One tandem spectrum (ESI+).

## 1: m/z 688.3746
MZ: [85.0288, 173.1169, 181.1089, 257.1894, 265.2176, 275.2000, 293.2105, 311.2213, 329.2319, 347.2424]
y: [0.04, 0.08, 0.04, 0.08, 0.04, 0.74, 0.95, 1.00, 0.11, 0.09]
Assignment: Formula C30H54O16 ([M+NH4]+), rings plus double bonds: 4. No structure assigned. Observed at 5.0 min.
Fragment ions: 85.0288 = C4H5O2+; 173.1169 = C9H17O3+; 257.1894 = C18H25O+; 275.2000 = C18H27O2+; 293.2105 = C18H29O3+; 311.2213 = C18H31O4+; 329.2319 = C18H33O5+; 347.2424 = C18H35O6+

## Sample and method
Source given for the study: Viridiplantae
Acquired on: Orbitrap Fusion
Study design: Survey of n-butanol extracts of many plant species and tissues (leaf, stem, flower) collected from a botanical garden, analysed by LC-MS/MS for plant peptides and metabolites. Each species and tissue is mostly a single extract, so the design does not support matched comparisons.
Setting: botanical garden, adult live plants
Data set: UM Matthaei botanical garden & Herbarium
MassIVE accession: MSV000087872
